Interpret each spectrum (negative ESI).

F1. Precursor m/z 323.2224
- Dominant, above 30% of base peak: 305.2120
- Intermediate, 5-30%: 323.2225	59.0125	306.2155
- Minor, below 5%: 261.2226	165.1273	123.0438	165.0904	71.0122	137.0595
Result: C19H31O4-; most likely C19H32O4 as [M-H]-. No structure assigned. Collision energy 27.5.
Peak formulas, by exact mass: 261.2226 C18H29O- (loss of CH2O3); 305.2120 C19H29O3- (loss of H2O); 323.2225 C19H31O4- precursor

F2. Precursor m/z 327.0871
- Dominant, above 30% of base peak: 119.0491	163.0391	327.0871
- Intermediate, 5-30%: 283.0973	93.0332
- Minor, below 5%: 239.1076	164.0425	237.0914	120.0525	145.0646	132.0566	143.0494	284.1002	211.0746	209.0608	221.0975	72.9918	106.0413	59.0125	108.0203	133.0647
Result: Precursor ion composition C18H15O6-; no structure assigned. Collision energy 27.5.
Peak formulas, by exact mass: 239.1076 C16H15O2- (loss of C2O4); 283.0973 C17H15O4- (loss of CO2); 327.0871 C18H15O6- precursor

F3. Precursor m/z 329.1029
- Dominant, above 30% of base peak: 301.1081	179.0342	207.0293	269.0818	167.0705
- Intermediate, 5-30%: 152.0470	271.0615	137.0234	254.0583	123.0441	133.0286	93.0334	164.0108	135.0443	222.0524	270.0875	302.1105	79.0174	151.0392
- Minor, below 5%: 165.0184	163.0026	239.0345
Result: Ion formula C18H17O6-; adduct and structure open. Collision energy 27.5.
Peak formulas, by exact mass: 133.0286 C8H5O2-; 135.0443 C8H7O2-; 151.0392 C8H7O3-; 152.0470 C8H8O3-•; 165.0184 C8H5O4-; 167.0705 C9H11O3-; 179.0342 C9H7O4-; 207.0293 C10H7O5-; 254.0583 C15H10O4-•; 269.0818 C16H13O4- (loss of C2H4O2); 271.0615 C15H11O5- (loss of C3H6O); 301.1081 C17H17O5- (loss of CO)

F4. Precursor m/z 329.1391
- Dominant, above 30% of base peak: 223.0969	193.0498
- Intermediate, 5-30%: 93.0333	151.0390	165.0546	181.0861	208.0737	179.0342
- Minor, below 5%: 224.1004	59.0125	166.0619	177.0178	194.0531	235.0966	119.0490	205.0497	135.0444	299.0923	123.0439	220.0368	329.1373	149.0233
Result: C19H21O5-; most likely C19H22O5 as [M-H]-. No structure assigned. Collision energy 27.5.
Peak formulas, by exact mass: 179.0342 C9H7O4-; 181.0861 C10H13O3-; 193.0498 C10H9O4-; 223.0969 C12H15O4-; 329.1373 C19H21O5- precursor

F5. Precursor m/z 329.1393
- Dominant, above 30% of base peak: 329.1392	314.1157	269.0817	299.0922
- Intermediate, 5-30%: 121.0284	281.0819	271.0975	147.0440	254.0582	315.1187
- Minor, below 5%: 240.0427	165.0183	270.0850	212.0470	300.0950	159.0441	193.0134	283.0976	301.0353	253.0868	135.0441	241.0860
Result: C19H21O5-; most likely C19H22O5 as [M-H]-. No structure assigned. Collision energy 27.5.
Chance of each structure for C19H22O5 [M-H]-: Fragransol B, COc1cc(C2Oc3c(OC)cc(CCO)cc3C2C)ccc1O, p=16%; other, p=84%
Peak formulas, by exact mass: 193.0134 C9H5O5-; 253.0868 C16H13O3- (loss of C3H8O2); 254.0582 C15H10O4-•; 269.0817 C16H13O4- (loss of C3H8O); 271.0975 C16H15O4- (loss of C3H6O); 281.0819 C17H13O4- (loss of C2H8O); 283.0976 C17H15O4- (loss of C2H6O); 299.0922 C17H15O5- (loss of C2H6); 314.1157 C18H18O5-•; 329.1392 C19H21O5- precursor

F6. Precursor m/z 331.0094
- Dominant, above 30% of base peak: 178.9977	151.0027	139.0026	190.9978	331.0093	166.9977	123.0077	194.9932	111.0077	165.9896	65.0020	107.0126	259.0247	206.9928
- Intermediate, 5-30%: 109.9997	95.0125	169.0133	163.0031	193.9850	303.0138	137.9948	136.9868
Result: Ion formula C15H7O9-; adduct and structure open. Collision energy 27.5.
Peak formulas, by exact mass: 259.0247 C13H7O6- (loss of C2O3); 331.0093 C15H7O9- precursor

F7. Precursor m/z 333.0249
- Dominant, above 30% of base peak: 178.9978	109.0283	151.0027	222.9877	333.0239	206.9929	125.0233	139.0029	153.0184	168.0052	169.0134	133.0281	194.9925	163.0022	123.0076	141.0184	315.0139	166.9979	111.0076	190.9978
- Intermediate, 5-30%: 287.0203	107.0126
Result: Ion formula C15H9O9-; adduct and structure open. Collision energy 27.5.
Peak formulas, by exact mass: 153.0184 C7H5O4-; 169.0134 C7H5O5-; 333.0239 C15H9O9- precursor

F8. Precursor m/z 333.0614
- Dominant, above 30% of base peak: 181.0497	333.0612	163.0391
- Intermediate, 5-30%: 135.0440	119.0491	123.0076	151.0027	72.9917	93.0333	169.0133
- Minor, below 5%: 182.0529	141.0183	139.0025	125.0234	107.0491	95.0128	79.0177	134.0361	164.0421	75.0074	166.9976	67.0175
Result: C16H13O8-; most likely C16H14O8 as [M-H]-. No structure assigned. Collision energy 27.5.
Peak formulas, by exact mass: 163.0391 C9H7O3-; 169.0133 C7H5O5-; 181.0497 C9H9O4-; 333.0612 C16H13O8- precursor

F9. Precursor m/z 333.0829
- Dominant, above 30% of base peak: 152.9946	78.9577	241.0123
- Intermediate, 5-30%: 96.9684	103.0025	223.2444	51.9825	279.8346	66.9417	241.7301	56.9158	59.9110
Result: No annotation. Collision energy 27.5.

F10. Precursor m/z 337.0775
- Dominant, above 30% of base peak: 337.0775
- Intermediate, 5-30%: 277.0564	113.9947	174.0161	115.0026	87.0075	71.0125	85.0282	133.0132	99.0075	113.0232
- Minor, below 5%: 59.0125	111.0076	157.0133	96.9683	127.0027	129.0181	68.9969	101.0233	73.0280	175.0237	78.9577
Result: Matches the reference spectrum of ascorbyl glucoside. Formula C12H18O11, ion [M-H]-, structure O=C1OC(C(O)CO)C(O)=C1OC1OC(CO)C(O)C(O)C1O. Stereochemistry is not determined. Belongs to Fatty Acyls. Collision energy 27.5.
Peak formulas, by exact mass: 157.0133 C6H5O5-; 174.0161 C6H6O6-•; 277.0564 C10H13O9- (loss of C2H4O2); 337.0775 C12H17O11- precursor

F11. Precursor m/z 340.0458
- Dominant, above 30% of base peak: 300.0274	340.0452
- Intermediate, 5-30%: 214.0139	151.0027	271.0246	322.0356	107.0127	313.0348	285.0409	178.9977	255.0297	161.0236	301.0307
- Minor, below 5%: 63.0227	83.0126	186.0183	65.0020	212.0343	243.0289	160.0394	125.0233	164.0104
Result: C17H10NO7-; most likely C17H11NO7 as [M-H]-. No structure assigned. Collision energy 27.5.
Peak formulas, by exact mass: 160.0394 C9H6NO2-; 161.0236 C9H5O3-; 285.0409 C15H9O6- (loss of C2HNO); 300.0274 C15H8O7-•; 313.0348 C16H9O7- (loss of HCN); 340.0452 C17H10NO7- precursor

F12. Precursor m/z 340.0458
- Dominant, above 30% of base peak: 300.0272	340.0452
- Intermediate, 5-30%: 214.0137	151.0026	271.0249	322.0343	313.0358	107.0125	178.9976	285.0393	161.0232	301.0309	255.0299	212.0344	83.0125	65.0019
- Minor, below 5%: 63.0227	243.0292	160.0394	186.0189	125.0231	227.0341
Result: C17H10NO7-; most likely C17H11NO7 as [M-H]-. No structure assigned. Collision energy 27.5.
Peak formulas, by exact mass: 227.0341 C13H7O4-; 243.0292 C13H7O5- (loss of C4H3NO2); 300.0272 C15H8O7-•; 313.0358 C16H9O7- (loss of HCN); 340.0452 C17H10NO7- precursor

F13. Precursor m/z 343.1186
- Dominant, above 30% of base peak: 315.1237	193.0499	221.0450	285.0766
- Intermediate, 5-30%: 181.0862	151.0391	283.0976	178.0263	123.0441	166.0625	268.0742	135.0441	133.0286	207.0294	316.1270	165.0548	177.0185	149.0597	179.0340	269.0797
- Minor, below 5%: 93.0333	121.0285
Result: Ion formula C19H19O6-; adduct and structure open. Collision energy 27.5.
Peak formulas, by exact mass: 121.0285 C7H5O2-; 133.0286 C8H5O2-; 151.0391 C8H7O3-; 165.0548 C9H9O3-; 177.0185 C9H5O4-; 178.0263 C9H6O4-•; 181.0862 C10H13O3-; 193.0499 C10H9O4-; 207.0294 C10H7O5-; 221.0450 C11H9O5-; 268.0742 C16H12O4-•; 283.0976 C17H15O4- (loss of C2H4O2); 285.0766 C16H13O5- (loss of C3H6O); 315.1237 C18H19O5- (loss of CO)

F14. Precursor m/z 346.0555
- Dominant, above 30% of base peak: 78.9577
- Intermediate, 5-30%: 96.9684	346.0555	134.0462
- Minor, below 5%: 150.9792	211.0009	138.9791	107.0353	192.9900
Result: No annotation. Collision energy 27.5.

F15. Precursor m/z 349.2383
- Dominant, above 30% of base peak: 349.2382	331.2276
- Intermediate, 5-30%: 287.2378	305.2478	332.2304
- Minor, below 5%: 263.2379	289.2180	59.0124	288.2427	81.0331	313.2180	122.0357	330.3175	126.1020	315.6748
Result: C21H33O4-; most likely C21H34O4 as [M-H]-. No structure assigned. Collision energy 27.5.
Peak formulas, by exact mass: 263.2379 C18H31O- (loss of C3H2O3); 287.2378 C20H31O- (loss of CH2O3); 289.2180 C19H29O2- (loss of C2H4O2); 305.2478 C20H33O2- (loss of CO2); 331.2276 C21H31O3- (loss of H2O); 349.2382 C21H33O4- precursor

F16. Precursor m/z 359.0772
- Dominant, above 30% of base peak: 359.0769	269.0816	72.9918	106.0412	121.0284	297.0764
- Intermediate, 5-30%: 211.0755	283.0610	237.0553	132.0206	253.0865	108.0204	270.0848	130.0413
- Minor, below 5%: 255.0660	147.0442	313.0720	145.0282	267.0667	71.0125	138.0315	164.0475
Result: Ion formula C18H15O8-; adduct and structure open. Collision energy 27.5.
Peak formulas, by exact mass: 211.0755 C14H11O2-; 237.0553 C15H9O3-; 253.0865 C16H13O3-; 255.0660 C15H11O4-; 269.0816 C16H13O4- (loss of C2H2O4); 283.0610 C16H11O5- (loss of C2H4O3); 297.0764 C17H13O5- (loss of CH2O3); 359.0769 C18H15O8- precursor

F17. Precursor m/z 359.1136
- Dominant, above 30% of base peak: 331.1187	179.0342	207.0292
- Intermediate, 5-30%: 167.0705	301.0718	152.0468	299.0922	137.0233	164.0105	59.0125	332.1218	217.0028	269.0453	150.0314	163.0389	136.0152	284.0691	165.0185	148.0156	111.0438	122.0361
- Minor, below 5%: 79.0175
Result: Ion formula C19H19O7-; adduct and structure open. Class: Flavonoids. Collision energy 27.5.
Peak formulas, by exact mass: 165.0185 C8H5O4-; 167.0705 C9H11O3-; 179.0342 C9H7O4-; 207.0292 C10H7O5-; 269.0453 C15H9O5- (loss of C4H10O2); 299.0922 C17H15O5- (loss of C2H4O2); 301.0718 C16H13O6- (loss of C3H6O); 331.1187 C18H19O6- (loss of CO)

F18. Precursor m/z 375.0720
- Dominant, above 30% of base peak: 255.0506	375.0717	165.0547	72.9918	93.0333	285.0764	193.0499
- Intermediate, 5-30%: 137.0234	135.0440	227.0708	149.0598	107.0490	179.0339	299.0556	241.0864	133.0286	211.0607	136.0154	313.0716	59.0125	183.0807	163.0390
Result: C18H15O9-; most likely C18H16O9 as [M-H]-. No structure assigned. Collision energy 27.5.
Peak formulas, by exact mass: 133.0286 C8H5O2-; 165.0547 C9H9O3-; 183.0807 C13H11O-; 193.0499 C10H9O4-; 211.0607 C10H11O5-; 227.0708 C14H11O3-; 241.0864 C15H13O3-; 255.0506 C11H11O7-; 285.0764 C16H13O5- (loss of C2H2O4); 299.0556 C16H11O6- (loss of C2H4O3); 313.0716 C17H13O6- (loss of CH2O3); 375.0717 C18H15O9- precursor

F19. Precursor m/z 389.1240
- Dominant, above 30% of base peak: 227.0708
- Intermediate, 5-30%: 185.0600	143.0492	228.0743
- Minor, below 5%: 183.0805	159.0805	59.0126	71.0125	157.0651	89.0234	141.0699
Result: Neutral formula C20H22O8 ([M-H]-); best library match Piceid, SMILES OCC1OC(Oc2cc(O)cc(C=Cc3ccc(O)cc3)c2)C(O)C(O)C1O. A positional isomer or stereoisomer could give the same spectrum. Class: Stilbenes. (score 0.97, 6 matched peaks). Collision energy 27.5.
Peak formulas, by exact mass: 157.0651 C11H9O-; 185.0600 C12H9O2-; 227.0708 C14H11O3-

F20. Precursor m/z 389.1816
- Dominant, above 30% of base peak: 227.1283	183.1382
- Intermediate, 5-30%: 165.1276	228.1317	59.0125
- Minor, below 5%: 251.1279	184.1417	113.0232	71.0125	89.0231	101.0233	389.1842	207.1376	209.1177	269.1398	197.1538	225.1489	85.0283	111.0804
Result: C18H29O9-; most likely C18H30O9 as [M-H]-. No structure assigned. Collision energy 27.5.
Peak formulas, by exact mass: 165.1276 C11H17O-; 183.1382 C11H19O2-; 227.1283 C12H19O4-; 251.1279 C14H19O4-; 389.1842 C18H29O9- precursor

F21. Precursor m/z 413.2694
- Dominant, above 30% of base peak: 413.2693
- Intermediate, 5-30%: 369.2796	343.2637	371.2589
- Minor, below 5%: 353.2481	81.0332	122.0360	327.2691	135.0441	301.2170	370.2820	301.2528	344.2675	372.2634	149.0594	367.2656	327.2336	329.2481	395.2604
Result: Ion formula C26H37O4-; adduct and structure open. Class: Phenols. Collision energy 27.5.
Peak formulas, by exact mass: 301.2170 C20H29O2-; 301.2528 C21H33O-; 327.2336 C22H31O2- (loss of C4H6O2); 327.2691 C23H35O- (loss of C3H2O3); 329.2481 C22H33O2- (loss of C4H4O2); 343.2637 C23H35O2- (loss of C3H2O2); 353.2481 C24H33O2- (loss of C2H4O2); 369.2796 C25H37O2- (loss of CO2); 371.2589 C24H35O3- (loss of C2H2O); 413.2693 C26H37O4- precursor

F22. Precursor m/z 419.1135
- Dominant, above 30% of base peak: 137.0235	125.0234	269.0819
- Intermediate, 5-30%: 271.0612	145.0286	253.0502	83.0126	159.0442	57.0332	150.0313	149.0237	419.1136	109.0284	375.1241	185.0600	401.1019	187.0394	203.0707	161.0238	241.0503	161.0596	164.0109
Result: C24H19O7-; most likely C24H20O7 as [M-H]-. No structure assigned. Collision energy 27.5.
Chance of each structure for C24H20O7 [M-H]-: O=C(C=Cc1ccccc1)OC1Cc2c(O)cc(O)cc2OC1c1ccc(O)c(O)c1 (in silico), p=12%; other, p=88%
Peak formulas, by exact mass: 137.0235 C7H5O3-; 145.0286 C9H5O2-; 149.0237 C8H5O3-; 150.0313 C8H6O3-•; 159.0442 C10H7O2-; 161.0238 C9H5O3-; 185.0600 C12H9O2-; 187.0394 C11H7O3-; 203.0707 C12H11O3-; 241.0503 C14H9O4-; 253.0502 C15H9O4-; 269.0819 C16H13O4-; 271.0612 C15H11O5-; 375.1241 C23H19O5- (loss of CO2); 401.1019 C24H17O6- (loss of H2O); 419.1136 C24H19O7- precursor

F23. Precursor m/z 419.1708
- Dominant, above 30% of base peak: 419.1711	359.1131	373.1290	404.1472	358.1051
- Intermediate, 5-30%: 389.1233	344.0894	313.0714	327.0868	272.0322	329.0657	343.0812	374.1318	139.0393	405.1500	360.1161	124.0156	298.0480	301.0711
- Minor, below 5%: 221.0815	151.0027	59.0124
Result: Putatively Lyoniresinol (C22H28O8, [M-H]-): COc1cc(C2c3c(cc(OC)c(O)c3OC)CC(CO)C2CO)cc(OC)c1O. Compound class: Lignans, neolignans and related compounds / Aryltetralin lignans. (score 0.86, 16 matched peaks). Collision energy 27.5.
Peak formulas, by exact mass: 139.0393 C7H7O3-; 221.0815 C12H13O4-; 344.0894 C18H16O7-•; 358.1051 C19H18O7-•; 359.1131 C19H19O7- (loss of C3H8O); 373.1290 C20H21O7- (loss of C2H6O); 389.1233 C20H21O8- (loss of C2H6); 404.1472 C21H24O8-•; 419.1711 C22H27O8- precursor

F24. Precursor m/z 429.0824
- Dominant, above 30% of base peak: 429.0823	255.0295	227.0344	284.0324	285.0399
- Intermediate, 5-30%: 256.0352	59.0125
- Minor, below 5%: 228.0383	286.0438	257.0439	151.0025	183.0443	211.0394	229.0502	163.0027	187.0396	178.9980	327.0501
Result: C21H17O10-; most likely C21H18O10 as [M-H]-. No structure assigned. Class: Flavonoids. Collision energy 27.5.
Chance of each structure for C21H20O11 [M-H-H2O]-: Kaempferol-3-O-glucoside, O=c1c(OC2OC(CO)C(O)C(O)C2O)c(-c2ccc(O)cc2)oc2cc(O)cc(O)c12, p=10%; other, p=90%
Peak formulas, by exact mass: 227.0344 C13H7O4-; 284.0324 C15H8O6-•; 285.0399 C15H9O6-; 429.0823 C21H17O10- precursor

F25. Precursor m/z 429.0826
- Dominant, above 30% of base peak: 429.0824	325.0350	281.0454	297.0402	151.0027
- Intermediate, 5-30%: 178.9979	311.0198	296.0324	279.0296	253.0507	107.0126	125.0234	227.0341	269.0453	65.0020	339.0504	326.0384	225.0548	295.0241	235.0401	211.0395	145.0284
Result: C21H17O10-; most likely C21H18O10 as [M-H]-. No structure assigned. Collision energy 27.5.
Peak formulas, by exact mass: 211.0395 C13H7O3-; 225.0548 C14H9O3-; 227.0341 C13H7O4-; 253.0507 C15H9O4-; 269.0453 C15H9O5-; 281.0454 C16H9O5-; 297.0402 C16H9O6-; 325.0350 C17H9O7-; 339.0504 C18H11O7- (loss of C3H6O3); 429.0824 C21H17O10- precursor

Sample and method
Study organism: Cheniella glauca
Mass spectrometer: Q Exactive
Dataset: Reference metabolome of Cheniella glauca, several tissues, redundant spectra removed
